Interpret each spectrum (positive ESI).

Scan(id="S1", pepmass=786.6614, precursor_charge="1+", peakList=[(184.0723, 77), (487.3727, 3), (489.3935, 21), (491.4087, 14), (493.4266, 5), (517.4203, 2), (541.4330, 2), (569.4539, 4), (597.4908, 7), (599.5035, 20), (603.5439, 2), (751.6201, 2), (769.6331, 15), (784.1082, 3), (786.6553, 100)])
Lipid: TG 46:5 (C49H84O6, [M+NH4]+). Retention time: 550 s.
Peak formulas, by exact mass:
- m/z 786.6553 C49H88NO6+ precursor
- m/z 769.6331 C49H85O6+ loss of NH3
- m/z 599.5035 C39H67O4+
- m/z 569.4539 C37H61O4+
- m/z 491.4087 C31H55O4+
- m/z 489.3935 C31H53O4+

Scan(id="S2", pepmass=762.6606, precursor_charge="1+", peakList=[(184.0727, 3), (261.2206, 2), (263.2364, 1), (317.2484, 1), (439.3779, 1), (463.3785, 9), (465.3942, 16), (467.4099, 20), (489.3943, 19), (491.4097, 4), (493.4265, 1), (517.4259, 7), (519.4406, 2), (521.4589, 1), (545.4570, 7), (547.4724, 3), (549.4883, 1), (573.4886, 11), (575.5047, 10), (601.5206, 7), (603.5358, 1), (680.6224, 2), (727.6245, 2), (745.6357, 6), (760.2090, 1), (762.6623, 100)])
Level 3: TG 44:3 | C47H84O6 | [M+NH4]+. Retention time: 561 s.
Peak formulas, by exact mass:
- m/z 762.6623 C47H88NO6+ precursor
- m/z 745.6357 C47H85O6+ loss of NH3
- m/z 727.6245 C47H83O5+ loss of H2O + NH3
- m/z 601.5206 C39H69O4+
- m/z 575.5047 C37H67O4+
- m/z 573.4886 C37H65O4+
- m/z 547.4724 C35H63O4+
- m/z 545.4570 C35H61O4+
- m/z 519.4406 C33H59O4+
- m/z 517.4259 C33H57O4+
- m/z 493.4265 C31H57O4+
- m/z 491.4097 C31H55O4+
- m/z 489.3943 C31H53O4+
- m/z 467.4099 C29H55O4+
- m/z 465.3942 C29H53O4+
- m/z 463.3785 C29H51O4+
- m/z 261.2206 C18H29O+

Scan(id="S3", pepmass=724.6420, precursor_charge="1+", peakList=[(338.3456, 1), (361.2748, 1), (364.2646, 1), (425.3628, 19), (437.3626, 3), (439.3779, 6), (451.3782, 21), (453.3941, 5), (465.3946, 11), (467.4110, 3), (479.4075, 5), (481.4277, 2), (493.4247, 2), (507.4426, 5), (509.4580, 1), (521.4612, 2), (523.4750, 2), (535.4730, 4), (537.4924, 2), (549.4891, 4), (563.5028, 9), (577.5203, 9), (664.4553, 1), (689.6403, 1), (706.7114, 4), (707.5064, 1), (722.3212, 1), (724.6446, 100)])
[M+NH4]+ of TG 41:1, C44H82O6 (rule-based lipid annotation). Retention time: 562 s.
Peak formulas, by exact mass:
- m/z 724.6446 C44H86NO6+ precursor
- m/z 577.5203 C37H69O4+
- m/z 563.5028 C36H67O4+
- m/z 549.4891 C35H65O4+
- m/z 535.4730 C34H63O4+
- m/z 509.4580 C32H61O4+
- m/z 507.4426 C32H59O4+
- m/z 493.4247 C31H57O4+
- m/z 479.4075 C30H55O4+
- m/z 467.4110 C29H55O4+
- m/z 465.3946 C29H53O4+
- m/z 453.3941 C28H53O4+
- m/z 451.3782 C28H51O4+
- m/z 439.3779 C27H51O4+
- m/z 437.3626 C27H49O4+
- m/z 425.3628 C26H49O4+
- m/z 361.2748 C23H37O3+

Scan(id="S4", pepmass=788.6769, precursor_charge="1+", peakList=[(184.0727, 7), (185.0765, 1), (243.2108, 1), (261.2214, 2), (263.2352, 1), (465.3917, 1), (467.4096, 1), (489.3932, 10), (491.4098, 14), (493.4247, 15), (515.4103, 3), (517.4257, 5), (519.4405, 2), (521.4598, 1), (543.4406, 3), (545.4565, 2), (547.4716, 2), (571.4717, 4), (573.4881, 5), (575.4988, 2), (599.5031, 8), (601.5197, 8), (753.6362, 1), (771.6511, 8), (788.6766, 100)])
Level 3: TG 46:4 | C49H86O6 | [M+NH4]+. Retention time: 565 s.
Peak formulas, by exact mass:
- m/z 788.6766 C49H90NO6+ precursor
- m/z 771.6511 C49H87O6+ loss of NH3
- m/z 753.6362 C49H85O5+ loss of H2O + NH3
- m/z 601.5197 C39H69O4+
- m/z 599.5031 C39H67O4+
- m/z 575.4988 C37H67O4+
- m/z 573.4881 C37H65O4+
- m/z 571.4717 C37H63O4+
- m/z 547.4716 C35H63O4+
- m/z 545.4565 C35H61O4+
- m/z 543.4406 C35H59O4+
- m/z 519.4405 C33H59O4+
- m/z 517.4257 C33H57O4+
- m/z 515.4103 C33H55O4+
- m/z 493.4247 C31H57O4+
- m/z 491.4098 C31H55O4+
- m/z 489.3932 C31H53O4+
- m/z 465.3917 C29H53O4+
- m/z 261.2214 C18H29O+

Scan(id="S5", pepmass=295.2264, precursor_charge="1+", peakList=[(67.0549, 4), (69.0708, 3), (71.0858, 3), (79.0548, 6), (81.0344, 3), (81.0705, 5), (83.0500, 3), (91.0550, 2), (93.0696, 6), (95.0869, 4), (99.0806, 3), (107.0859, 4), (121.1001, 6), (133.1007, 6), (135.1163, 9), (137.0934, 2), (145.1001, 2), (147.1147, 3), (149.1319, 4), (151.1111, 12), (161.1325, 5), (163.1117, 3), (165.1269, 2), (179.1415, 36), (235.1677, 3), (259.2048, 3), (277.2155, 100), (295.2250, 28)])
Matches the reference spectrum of FA 18:3;O: C18H30O3, ion [M+H]+. The places of the oxygens and of any double bond are not determined. Retention time: 567 s.
Peak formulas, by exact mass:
- m/z 295.2250 C18H31O3+ precursor
- m/z 277.2155 C18H29O2+ loss of H2O
- m/z 259.2048 C18H27O+ loss of 2 H2O
- m/z 235.1677 C15H23O2+ loss of C3H8O
- m/z 179.1415 C12H19O+
- m/z 165.1269 C11H17O+
- m/z 163.1117 C11H15O+
- m/z 161.1325 C12H17+
- m/z 151.1111 C10H15O+
- m/z 149.1319 C11H17+
- m/z 145.1001 C11H13+
- m/z 135.1163 C10H15+
- m/z 133.1007 C10H13+
- m/z 121.1001 C9H13+
- m/z 107.0859 C8H11+
- m/z 99.0806 C6H11O+
- m/z 93.0696 C7H9+
- m/z 91.0550 C7H7+
- m/z 81.0705 C6H9+
- m/z 79.0548 C6H7+

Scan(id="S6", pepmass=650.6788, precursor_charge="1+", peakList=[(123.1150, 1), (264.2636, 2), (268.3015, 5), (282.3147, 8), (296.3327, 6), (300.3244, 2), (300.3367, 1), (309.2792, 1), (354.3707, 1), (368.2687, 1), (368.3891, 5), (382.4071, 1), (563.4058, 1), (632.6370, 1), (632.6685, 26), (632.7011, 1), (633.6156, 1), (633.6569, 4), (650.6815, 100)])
Ion C43H88NO2+, likely [M+H]+ of C43H87NO2; structure open. Confidence 0.92. Retention time: 567 s.
Peak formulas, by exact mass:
- m/z 650.6815 C43H88NO2+ precursor
- m/z 633.6569 C43H85O2+ loss of NH3
- m/z 632.6685 C43H86NO+ loss of H2O
- m/z 368.3891 C24H50NO+
- m/z 354.3707 C23H48NO+
- m/z 300.3244 C19H42NO+
- m/z 282.3147 C19H40N+
Structure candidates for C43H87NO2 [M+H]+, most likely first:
- CCCCCCCCCCCCCCCCCCCCCCCC(=O)NC(CC)C(O)CCCCCCCCCCCCCCC (in silico), p=8%
- CCCCCCCCCCCCCCCCCCCCCCCC(=O)NC(C)C(O)CCCCCCCCCCCCCCCC (in silico), p=7%
- other, p=85%

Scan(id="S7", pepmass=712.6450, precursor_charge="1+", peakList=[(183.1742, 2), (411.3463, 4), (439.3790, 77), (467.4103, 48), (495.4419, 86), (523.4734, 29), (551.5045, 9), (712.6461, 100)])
Lipid: TG 40:0 (C43H82O6, [M+NH4]+). Retention time: 567 s.
Peak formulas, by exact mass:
- m/z 712.6461 C43H86NO6+ precursor
- m/z 551.5045 C35H67O4+
- m/z 523.4734 C33H63O4+
- m/z 495.4419 C31H59O4+
- m/z 467.4103 C29H55O4+
- m/z 439.3790 C27H51O4+
- m/z 411.3463 C25H47O4+

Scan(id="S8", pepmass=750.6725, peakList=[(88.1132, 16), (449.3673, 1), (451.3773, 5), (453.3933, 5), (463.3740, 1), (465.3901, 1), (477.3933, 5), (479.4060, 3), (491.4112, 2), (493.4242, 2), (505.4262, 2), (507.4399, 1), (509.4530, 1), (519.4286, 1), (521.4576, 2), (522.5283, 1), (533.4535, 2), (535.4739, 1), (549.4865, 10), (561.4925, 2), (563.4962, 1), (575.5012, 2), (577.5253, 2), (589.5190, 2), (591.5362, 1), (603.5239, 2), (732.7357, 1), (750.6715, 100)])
No annotation. Retention time: 567 s.

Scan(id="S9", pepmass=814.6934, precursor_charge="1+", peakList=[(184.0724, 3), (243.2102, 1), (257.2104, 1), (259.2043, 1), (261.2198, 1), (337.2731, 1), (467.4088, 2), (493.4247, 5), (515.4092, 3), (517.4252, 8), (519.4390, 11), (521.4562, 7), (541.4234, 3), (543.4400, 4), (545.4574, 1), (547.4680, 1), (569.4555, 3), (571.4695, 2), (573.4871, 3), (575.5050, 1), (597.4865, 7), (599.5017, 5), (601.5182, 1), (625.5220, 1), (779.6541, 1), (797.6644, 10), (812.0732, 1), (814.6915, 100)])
Lipid: TG 48:5 (C51H88O6, [M+NH4]+). Retention time: 571 s.
Peak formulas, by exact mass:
- m/z 814.6915 C51H92NO6+ precursor
- m/z 797.6644 C51H89O6+ loss of NH3
- m/z 779.6541 C51H87O5+ loss of H2O + NH3
- m/z 601.5182 C39H69O4+
- m/z 599.5017 C39H67O4+
- m/z 597.4865 C39H65O4+
- m/z 575.5050 C37H67O4+
- m/z 573.4871 C37H65O4+
- m/z 571.4695 C37H63O4+
- m/z 569.4555 C37H61O4+
- m/z 547.4680 C35H63O4+
- m/z 545.4574 C35H61O4+
- m/z 543.4400 C35H59O4+
- m/z 541.4234 C35H57O4+
- m/z 521.4562 C33H61O4+
- m/z 519.4390 C33H59O4+
- m/z 517.4252 C33H57O4+
- m/z 515.4092 C33H55O4+
- m/z 493.4247 C31H57O4+
- m/z 467.4088 C29H55O4+
- m/z 337.2731 C21H37O3+
- m/z 261.2198 C18H29O+
- m/z 259.2043 C18H27O+
- m/z 257.2104 C15H29O3+
- m/z 243.2102 C18H27+

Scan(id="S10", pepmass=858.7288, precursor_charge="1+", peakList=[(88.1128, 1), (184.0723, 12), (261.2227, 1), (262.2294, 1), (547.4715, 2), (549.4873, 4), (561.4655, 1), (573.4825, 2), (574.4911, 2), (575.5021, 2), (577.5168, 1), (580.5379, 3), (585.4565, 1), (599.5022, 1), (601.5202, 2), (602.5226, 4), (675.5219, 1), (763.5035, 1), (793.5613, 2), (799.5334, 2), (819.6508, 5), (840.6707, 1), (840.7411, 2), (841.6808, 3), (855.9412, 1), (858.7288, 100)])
[M+H]+ of PC O-42:1, C50H100NO7P (rule-based lipid annotation). Retention time: 571 s.
Peak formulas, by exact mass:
- m/z 858.7288 C50H101NO7P+ precursor
- m/z 602.5226 C35H73NO4P+
- m/z 577.5168 C37H69O4+
- m/z 574.4911 C33H69NO4P+
- m/z 561.4655 C32H66O5P+
- m/z 549.4873 C35H65O4+
- m/z 184.0723 C5H15NO4P+
- m/z 88.1128 C5H14N+

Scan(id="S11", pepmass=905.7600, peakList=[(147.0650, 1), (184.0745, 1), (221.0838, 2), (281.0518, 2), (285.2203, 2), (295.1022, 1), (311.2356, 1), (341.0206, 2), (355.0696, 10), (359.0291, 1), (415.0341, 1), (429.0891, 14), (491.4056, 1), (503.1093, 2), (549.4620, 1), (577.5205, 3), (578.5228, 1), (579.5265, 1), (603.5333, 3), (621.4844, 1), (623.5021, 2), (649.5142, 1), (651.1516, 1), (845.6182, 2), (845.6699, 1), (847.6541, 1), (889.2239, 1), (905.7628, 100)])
No annotation. Retention time: 574 s.

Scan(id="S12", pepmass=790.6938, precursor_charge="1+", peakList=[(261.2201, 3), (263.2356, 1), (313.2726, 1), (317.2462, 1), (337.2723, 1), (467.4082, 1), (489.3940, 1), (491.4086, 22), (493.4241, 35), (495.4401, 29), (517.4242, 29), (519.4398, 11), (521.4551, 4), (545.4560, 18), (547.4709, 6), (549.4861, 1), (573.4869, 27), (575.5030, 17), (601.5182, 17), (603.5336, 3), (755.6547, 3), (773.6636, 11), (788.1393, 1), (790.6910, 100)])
Level 3: TG 46:3 | C49H88O6 | [M+NH4]+. Retention time: 579 s.
Peak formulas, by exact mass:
- m/z 790.6910 C49H92NO6+ precursor
- m/z 773.6636 C49H89O6+ loss of NH3
- m/z 755.6547 C49H87O5+ loss of H2O + NH3
- m/z 603.5336 C39H71O4+
- m/z 601.5182 C39H69O4+
- m/z 575.5030 C37H67O4+
- m/z 573.4869 C37H65O4+
- m/z 547.4709 C35H63O4+
- m/z 545.4560 C35H61O4+
- m/z 521.4551 C33H61O4+
- m/z 519.4398 C33H59O4+
- m/z 517.4242 C33H57O4+
- m/z 495.4401 C31H59O4+
- m/z 493.4241 C31H57O4+
- m/z 491.4086 C31H55O4+
- m/z 261.2201 C18H29O+

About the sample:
This injection: run type: pooled QC; method: QTOF positive mode
Title: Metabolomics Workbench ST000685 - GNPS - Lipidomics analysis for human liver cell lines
